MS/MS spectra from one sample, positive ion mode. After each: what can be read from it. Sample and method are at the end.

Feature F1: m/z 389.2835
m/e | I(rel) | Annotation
69.0699 | 0.17 | C5H9+
81.0698 | 0.09 | C6H9+
83.0854 | 0.17 | C6H11+
95.0854 | 0.22 | C7H11+
109.1011 | 0.10 | C8H13+
225.1271 | 0.08 | C16H17O+
237.1270 | 0.82 | C17H17O+
238.1306 | 0.09 | 
249.1269 | 0.09 | C18H17O+
263.1426 | 0.31 | C19H19O+
265.1583 | 0.20 | C19H21O+
305.1891 | 0.10 | C22H25O+ loss of C6H12
319.2048 | 0.19 | C23H27O+ loss of C5H10
389.2847 | 1.00 | precursor
-> The ion is best explained as C28H37O+. RT = 448 s

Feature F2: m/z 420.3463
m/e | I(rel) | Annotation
60.0445 | 1.00 | C2H6NO+
69.0699 | 0.10 | C5H9+
71.0491 | 0.13 | C4H7O+
81.0698 | 0.08 | C6H9+
83.0854 | 0.07 | C6H11+
95.0854 | 0.09 | C7H11+
105.0697 | 0.19 | C8H9+
164.1067 | 0.56 | C10H14NO+
237.1270 | 0.10 | 
270.2787 | 0.07 | C17H36NO+
282.2786 | 0.39 | C18H36NO+
300.2890 | 0.50 | C18H38NO2+
301.2925 | 0.07 | 
420.3465 | 0.58 | precursor
-> Ion formula probably C26H46NO3+. Confidence 0.78. RT = 432 s

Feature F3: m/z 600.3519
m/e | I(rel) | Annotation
60.0446 | 0.05 | C2H6NO+
67.0542 | 0.07 | C5H7+
81.0698 | 0.09 | C6H9+
95.0854 | 0.08 | C7H11+
257.0804 | 0.24 | C15H13O4+
264.2681 | 0.05 | C18H34N+
273.0753 | 1.00 | C15H13O5+
274.0787 | 0.07 | 
282.2783 | 0.04 | C18H36NO+
283.0594 | 0.06 | C16H11O5+
300.2891 | 0.05 | C18H38NO2+
301.0698 | 0.08 | C16H13O6+
582.3415 | 0.05 | C34H48NO7+ loss of H2O
600.3521 | 0.34 | precursor
-> Composition C34H50NO8+; not identified further. Confidence 0.95. RT = 508 s

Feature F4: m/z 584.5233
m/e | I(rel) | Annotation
60.0446 | 0.14 | C2H6NO+
81.0698 | 0.12 | C6H9+
95.0854 | 0.13 | C7H11+
280.2631 | 0.12 | C18H34NO+
294.2786 | 0.11 | C19H36NO+
308.2578 | 0.27 | C19H34NO2+
310.2735 | 0.50 | C19H36NO2+
326.2686 | 0.12 | C19H36NO3+
530.4924 | 0.46 | C35H64NO2+ loss of 3 H2O
548.5034 | 0.51 | C35H66NO3+ loss of 2 H2O
549.5064 | 0.13 | 
566.5128 | 0.50 | C35H68NO4+ loss of H2O
567.5164 | 0.12 | 
584.5239 | 1.00 | precursor
-> Likely formula C35H69NO5 ([M+H]+, ion C35H70NO5+). Confidence 0.82. RT = 510 s

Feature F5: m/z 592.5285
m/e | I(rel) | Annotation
67.0542 | 0.03 | 
81.0698 | 0.04 | 
93.0697 | 0.05 | C7H9+
95.0854 | 0.04 | C7H11+
310.2735 | 0.04 | 
538.4977 | 0.03 | 
556.5073 | 0.31 | C37H66NO2+ loss of 2 H2O
557.5107 | 0.06 | 
574.5181 | 1.00 | C37H68NO3+ loss of H2O
575.5215 | 0.20 | 
592.5311 | 0.17 | precursor
-> Likely formula C37H69NO4 ([M+H]+, ion C37H70NO4+). Confidence 0.83. RT = 500 s

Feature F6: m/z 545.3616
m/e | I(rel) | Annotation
57.0701 | 0.16 | C4H9+
69.0698 | 1.00 | C5H9+
83.0854 | 0.29 | C6H11+
125.1323 | 0.13 | C9H17+
165.0543 | 0.10 | C9H9O3+
181.0492 | 0.15 | C9H9O4+
189.0543 | 0.17 | C11H9O3+
207.0646 | 0.09 | C11H11O4+
231.1012 | 0.42 | C14H15O3+
401.2096 | 0.10 | C27H29O3+
403.2255 | 0.25 | C27H31O3+
527.3510 | 0.75 | C36H47O3+ loss of H2O
528.3547 | 0.18 | 
545.3622 | 0.30 | precursor
-> Ion formula probably C36H49O4+. Confidence 0.78. RT = 639 s

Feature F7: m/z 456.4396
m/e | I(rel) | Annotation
57.0701 | 0.07 | C4H9+
60.0446 | 1.00 | C2H6NO+
69.0699 | 0.10 | C5H9+
81.0698 | 0.06 | C6H9+
83.0854 | 0.07 | C6H11+
85.0647 | 0.07 | C5H9O+
95.0854 | 0.07 | C7H11+
200.2006 | 0.45 | C12H26NO+
270.2789 | 0.07 | C17H36NO+
282.2787 | 0.42 | C18H36NO+
283.2829 | 0.05 | 
300.2891 | 0.63 | C18H38NO2+
301.2927 | 0.07 | 
456.4410 | 0.59 | precursor
-> Ion formula probably C28H58NO3+. Confidence 0.78. RT = 543 s

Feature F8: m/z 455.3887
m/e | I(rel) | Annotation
69.0699 | 0.65 | C5H9+
81.0698 | 0.42 | C6H9+
83.0854 | 0.29 | C6H11+
95.0854 | 0.45 | C7H11+
107.0854 | 0.30 | C8H11+
109.1011 | 0.33 | C8H13+
121.1010 | 0.27 | C9H13+
123.1166 | 0.45 | C9H15+
161.1322 | 0.31 | C12H17+
179.1429 | 0.34 | C12H19O+
198.1487 | 0.34 | 
215.1790 | 1.00 | C16H23+
437.3766 | 0.58 | C31H49O+ loss of H2O
455.3868 | 0.27 | precursor
-> Composition C31H51O2+; not identified further. Confidence 0.99. RT = 530 s

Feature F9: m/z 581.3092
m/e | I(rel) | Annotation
69.0699 | 0.15 | C5H9+
81.0698 | 0.24 | C6H9+
151.0388 | 0.13 | C8H7O3+
151.0724 | 0.19 | 
165.0882 | 0.16 | 
285.0753 | 0.90 | C16H13O5+
311.0911 | 0.23 | C18H15O5+
323.0906 | 0.17 | C19H15O5+
381.1688 | 1.00 | C23H25O5+
413.2674 | 0.17 | C26H37O4+
545.2892 | 0.38 | C34H41O6+ loss of 2 H2O
546.4868 | 0.18 | 
563.2993 | 0.65 | C34H43O7+ loss of H2O
581.3110 | 0.25 | precursor
-> Composition C34H45O8+; not identified further. Confidence 0.93. RT = 444 s

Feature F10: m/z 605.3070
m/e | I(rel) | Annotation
163.0724 | 0.03 | 
294.0493 | 0.05 | 
295.0568 | 0.18 | C15H12NaO5+
309.2779 | 0.03 | 
325.0673 | 0.45 | C16H14NaO6+
326.0708 | 0.04 | 
343.0778 | 1.00 | C16H16NaO7+
344.0812 | 0.09 | 
366.0936 | 0.04 | 
573.3730 | 0.04 | 
605.3080 | 0.71 | precursor
-> Likely formula C34H46O8 ([M+Na]+, ion C34H46NaO8+). Confidence 0.99. RT = 498 s.
Structure candidates for C34H46O8 [M+Na]+, most likely first: CCCCCC=CCC=CCCCCCCCC(=O)OCc1cc(OC)cc(O)c1Oc1cc(C)cc(O)c1C(=O)O (in silico) (14%); other (86%)

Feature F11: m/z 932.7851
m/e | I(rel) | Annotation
67.0543 | 0.68 | C5H7+
69.0699 | 0.51 | C5H9+
81.0698 | 1.00 | C6H9+
83.0856 | 0.36 | C6H11+
93.0698 | 0.43 | C7H9+
95.0853 | 0.90 | C7H11+
107.0852 | 0.39 | C8H11+
109.1010 | 0.72 | C8H13+
121.1009 | 0.41 | C9H13+
599.5049 | 0.47 | 
603.5318 | 0.65 | C39H71O4+
615.4951 | 0.73 | C39H67O5+
653.4697 | 0.43 | 
879.7388 | 0.39 | C57H99O6+ loss of 2 H2O + NH3
-> Composition C57H106NO8+; not identified further. Confidence 0.96. RT = 683 s

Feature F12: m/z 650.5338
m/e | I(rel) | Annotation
67.0542 | 0.31 | C5H7+
69.0699 | 0.20 | C5H9+
81.0697 | 0.45 | C6H9+
93.0698 | 0.19 | C7H9+
95.0853 | 0.42 | C7H11+
107.0854 | 0.19 | C8H11+
109.1010 | 0.31 | C8H13+
135.1166 | 0.23 | C10H15+
261.2214 | 0.27 | C18H29O+
279.2310 | 0.21 | C18H31O2+
337.2729 | 1.00 | C21H37O3+
339.2878 | 0.42 | C21H39O3+
353.2674 | 0.50 | C21H37O4+
615.4973 | 0.61 | C39H67O5+ loss of H2O + NH3
-> Likely formula C39H68O6 ([M+NH4]+, ion C39H72NO6+). Confidence 0.96. RT = 610 s

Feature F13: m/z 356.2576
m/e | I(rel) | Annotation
69.0698 | 0.10 | C5H9+
83.0854 | 0.03 | 
315.2310 | 1.00 | C21H31O2+ loss of C2H3N
316.2344 | 0.13 | 
-> Composition C23H34NO2+; not identified further. Another ion of the same compound would help confirm this. Confidence 0.96. RT = 477 s

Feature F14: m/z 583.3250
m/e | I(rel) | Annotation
81.0698 | 0.19 | C6H9+
95.0854 | 0.18 | C7H11+
151.0388 | 0.10 | C8H7O3+
184.1693 | 0.78 | 
229.0855 | 0.13 | C14H13O3+
257.0803 | 0.15 | C15H13O4+
259.0962 | 0.11 | C15H15O4+
273.0753 | 0.47 | C15H13O5+
285.0751 | 0.68 | C16H13O5+
303.0857 | 1.00 | C16H15O6+
311.0909 | 0.12 | C18H15O5+
547.3046 | 0.52 | C34H43O6+ loss of 2 H2O
548.3081 | 0.12 | 
565.3146 | 0.25 | C34H45O7+ loss of H2O
-> Likely formula C34H46O8 ([M+H]+, ion C34H47O8+). Confidence 0.93. RT = 538 s.
Structure candidates for C34H46O8 [M+H]+, most likely first: CCCCCC=CCC=CCCCCCCCC(=O)OCc1cc(OC)cc(O)c1Oc1cc(C)cc(O)c1C(=O)O (in silico) (11%); other (89%)

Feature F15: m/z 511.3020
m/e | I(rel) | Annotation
69.0699 | 0.02 | C5H9+
81.0698 | 0.01 | C6H9+
107.0488 | 0.01 | C7H7O+
135.0800 | 0.01 | C9H11O+
157.1009 | 0.01 | C12H13+
159.1161 | 0.02 | C12H15+
377.3193 | 0.05 | 
378.3226 | 0.02 | 
379.3349 | 0.01 | 
385.2339 | 0.27 | C22H34NaO4+
386.2372 | 0.04 | 
426.2610 | 0.02 | 
493.2467 | 0.01 | 
511.3007 | 1.00 | precursor
-> Likely formula C29H44O6 ([M+Na]+, ion C29H44NaO6+). Confidence 0.92. RT = 457 s.
Structure candidates for C29H44O6 [M+Na]+, most likely first: CC(C)C1=CC(=O)OC1C(O)C(C)C1CCC2C3CC(=O)C4CC(O)C(O)CC4(C)C3CCC12C (34%); other (66%)

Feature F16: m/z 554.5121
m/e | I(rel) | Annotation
60.0445 | 1.00 | C2H6NO+
69.0698 | 0.17 | C5H9+
81.0697 | 0.18 | C6H9+
88.0754 | 0.13 | C4H10NO+
95.0854 | 0.18 | C7H11+
270.2787 | 0.51 | C17H36NO+
280.2629 | 0.26 | C18H34NO+
282.2785 | 0.80 | C18H36NO+
298.2731 | 0.41 | C18H36NO2+
299.2770 | 0.29 | 
300.2886 | 0.40 | C18H38NO2+
311.2936 | 0.54 | C20H39O2+
536.5005 | 0.13 | 
554.5157 | 0.98 | precursor
-> Composition C34H68NO4+; not identified further. Confidence 1.00. RT = 534 s

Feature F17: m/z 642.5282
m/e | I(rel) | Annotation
81.0698 | 0.12 | C6H9+
95.0854 | 0.14 | C7H11+
250.2525 | 0.17 | C17H32N+
268.2630 | 0.45 | C17H34NO+
500.4816 | 0.52 | C34H62NO+
518.4922 | 0.64 | C34H64NO2+
519.4953 | 0.13 | 
546.4874 | 1.00 | C35H64NO3+ loss of C2H8O4
547.4908 | 0.20 | 
564.4970 | 0.84 | C35H66NO4+ loss of C2H6O3
565.5004 | 0.16 | 
582.5078 | 0.21 | C35H68NO5+ loss of C2H4O2
624.5186 | 0.21 | C37H70NO6+ loss of H2O
642.5287 | 0.28 | precursor
-> Ion formula probably C37H72NO7+. Confidence 0.81. RT = 484 s

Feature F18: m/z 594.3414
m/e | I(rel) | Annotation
55.0545 | 0.06 | C4H7+
57.0701 | 0.04 | C4H9+
69.0699 | 0.16 | C5H9+
79.0541 | 0.05 | C6H7+
83.0854 | 0.09 | C6H11+
97.1010 | 0.08 | C7H13+
257.0804 | 0.06 | C15H13O4+
273.0753 | 1.00 | C15H13O5+
274.0787 | 0.07 | 
300.0860 | 0.07 | C16H14NO5+
304.2627 | 0.06 | C20H34NO+
396.1432 | 0.35 | C22H22NO6+
397.1467 | 0.04 | 
576.3306 | 0.12 | C35H46NO6+ loss of H2O
-> The ion is best explained as C35H48NO7+. RT = 504 s

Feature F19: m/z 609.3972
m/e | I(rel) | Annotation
58.0653 | 0.07 | C3H8N+
86.0599 | 0.04 | C4H8NO+
100.1119 | 0.05 | C6H14N+
114.0548 | 0.16 | C5H8NO2+
157.0968 | 0.11 | C7H13N2O2+
194.1173 | 0.29 | C11H16NO2+
195.1208 | 0.05 | 
412.1559 | 0.16 | 
453.3062 | 0.17 | C23H41N4O5+
454.3093 | 0.09 | 
465.1308 | 0.24 | 
481.3009 | 0.17 | C24H41N4O6+
482.3038 | 0.09 | 
609.3965 | 1.00 | precursor
-> Likely formula C30H52N6O7 ([M+H]+, ion C30H53N6O7+). Confidence 0.95. RT = 504 s

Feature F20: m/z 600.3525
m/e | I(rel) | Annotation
60.0446 | 0.06 | C2H6NO+
67.0543 | 0.14 | C5H7+
81.0698 | 0.17 | C6H9+
95.0854 | 0.15 | C7H11+
109.1010 | 0.07 | C8H13+
257.0804 | 0.41 | C15H13O4+
273.0754 | 1.00 | C15H13O5+
274.0788 | 0.08 | 
282.2784 | 0.06 | C18H36NO+
283.0595 | 0.08 | C16H11O5+
285.0750 | 0.07 | C16H13O5+
301.0699 | 0.12 | C16H13O6+
582.3415 | 0.13 | C34H48NO7+ loss of H2O
600.3523 | 0.55 | precursor
-> Composition C34H50NO8+; not identified further. Confidence 0.95. RT = 469 s

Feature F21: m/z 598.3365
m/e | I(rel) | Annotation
67.0542 | 0.10 | C5H7+
69.0698 | 0.05 | C5H9+
81.0697 | 0.12 | C6H9+
95.0854 | 0.10 | C7H11+
109.1010 | 0.06 | C8H13+
257.0804 | 0.25 | C15H13O4+
273.0752 | 1.00 | C15H13O5+
274.0785 | 0.09 | 
283.0595 | 0.05 | C16H11O5+
285.0750 | 0.06 | C16H13O5+
301.0697 | 0.11 | C16H13O6+
303.0854 | 0.09 | C16H15O6+
519.4955 | 0.07 | 
598.3358 | 0.36 | precursor
-> Ion formula probably C34H48NO8+. Confidence 0.63. RT = 489 s

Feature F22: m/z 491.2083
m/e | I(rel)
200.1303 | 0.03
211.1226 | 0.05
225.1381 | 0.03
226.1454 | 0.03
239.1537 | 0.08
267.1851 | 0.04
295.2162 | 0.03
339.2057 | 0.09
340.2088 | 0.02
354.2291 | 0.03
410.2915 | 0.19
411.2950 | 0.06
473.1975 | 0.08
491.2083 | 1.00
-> Not annotated. RT = 549 s

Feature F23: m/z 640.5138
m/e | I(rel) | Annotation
266.2479 | 0.11 | C17H32NO+
273.0755 | 0.25 | 
284.2578 | 0.31 | C17H34NO2+
294.2426 | 0.12 | C18H32NO2+
516.4765 | 0.79 | C34H62NO2+
517.4795 | 0.14 | 
534.4872 | 0.75 | C34H64NO3+
535.4902 | 0.14 | 
562.4814 | 1.00 | C35H64NO4+ loss of C2H6O3
563.4851 | 0.22 | 
580.4919 | 0.60 | C35H66NO5+ loss of C2H4O2
581.4946 | 0.11 | 
622.5004 | 0.14 | 
640.5143 | 0.33 | precursor
-> Likely formula C37H69NO7 ([M+H]+, ion C37H70NO7+). Confidence 0.75. RT = 498 s

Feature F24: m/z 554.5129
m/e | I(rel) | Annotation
57.0700 | 0.09 | C4H9+
60.0445 | 0.97 | C2H6NO+
69.0698 | 0.08 | C5H9+
95.0853 | 0.09 | C7H11+
257.0802 | 0.12 | 
270.2786 | 0.34 | C17H36NO+
273.0753 | 0.50 | 
282.2783 | 0.37 | C18H36NO+
298.2735 | 0.99 | C18H36NO2+
299.2766 | 0.09 | 
300.2889 | 0.49 | C18H38NO2+
311.2934 | 0.24 | C20H39O2+
536.5038 | 0.10 | C34H66NO3+ loss of H2O
554.5163 | 1.00 | precursor
-> Composition C34H68NO4+; not identified further. Confidence 1.00. RT = 571 s

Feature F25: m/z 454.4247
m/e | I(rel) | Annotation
60.0446 | 1.00 | C2H6NO+
69.0699 | 0.23 | C5H9+
81.0698 | 0.15 | C6H9+
83.0854 | 0.14 | C6H11+
95.0854 | 0.18 | C7H11+
109.1010 | 0.10 | C8H13+
153.0906 | 0.11 | C9H13O2+
198.1849 | 0.15 | C12H24NO+
200.2007 | 0.26 | C12H26NO+
280.2628 | 0.21 | C18H34NO+
282.2785 | 0.20 | C18H36NO+
298.2736 | 0.28 | C18H36NO2+
300.2891 | 0.31 | C18H38NO2+
454.4243 | 0.66 | precursor
-> Composition C28H56NO3+; not identified further. Confidence 0.99. RT = 515 s

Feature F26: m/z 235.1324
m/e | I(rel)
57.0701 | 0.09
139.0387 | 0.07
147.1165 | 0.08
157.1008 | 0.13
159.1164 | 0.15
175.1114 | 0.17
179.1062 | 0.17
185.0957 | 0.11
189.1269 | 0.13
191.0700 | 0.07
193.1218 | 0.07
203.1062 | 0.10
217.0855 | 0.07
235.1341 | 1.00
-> Not annotated. RT = 425 s

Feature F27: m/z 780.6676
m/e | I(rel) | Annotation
67.0543 | 0.53 | C5H7+
69.0699 | 0.58 | C5H9+
81.0698 | 0.69 | C6H9+
83.0854 | 0.49 | C6H11+
95.0854 | 0.67 | C7H11+
97.1010 | 0.61 | C7H13+
109.1008 | 0.33 | C8H13+
121.1011 | 0.32 | C9H13+
125.0960 | 0.33 | C8H13O+
339.2888 | 0.78 | C21H39O3+
481.3884 | 1.00 | C29H53O5+
507.4030 | 0.61 | C31H55O5+
603.5292 | 0.29 | 
745.6301 | 0.35 | C47H85O6+ loss of H2O + NH3
-> Likely formula C47H86O7 ([M+NH4]+, ion C47H90NO7+). Confidence 0.93. RT = 703 s

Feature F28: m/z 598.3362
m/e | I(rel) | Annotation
67.0542 | 0.04 | 
81.0698 | 0.06 | C6H9+
95.0854 | 0.07 | C7H11+
109.1010 | 0.04 | C8H13+
252.2682 | 0.05 | C17H34N+
257.0804 | 0.56 | C15H13O4+
258.0839 | 0.04 | 
273.0753 | 1.00 | C15H13O5+
274.0788 | 0.08 | 
280.2630 | 0.06 | C18H34NO+
283.0595 | 0.10 | C16H11O5+
301.0699 | 0.10 | C16H13O6+
326.2682 | 0.05 | C19H36NO3+
598.3362 | 0.20 | precursor
-> Ion formula probably C34H48NO8+. Confidence 0.63. RT = 512 s

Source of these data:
Species: Alternaria
Instrument: Q Exactive
Study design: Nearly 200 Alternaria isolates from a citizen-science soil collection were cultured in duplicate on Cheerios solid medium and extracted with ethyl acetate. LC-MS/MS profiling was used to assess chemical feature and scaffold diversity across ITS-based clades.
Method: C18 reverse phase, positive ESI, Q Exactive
Extract: ethyl acetate
Time: 3 weeks
Material: fungal culture extract
Study: Chemical and Genetic Fungal Diversity
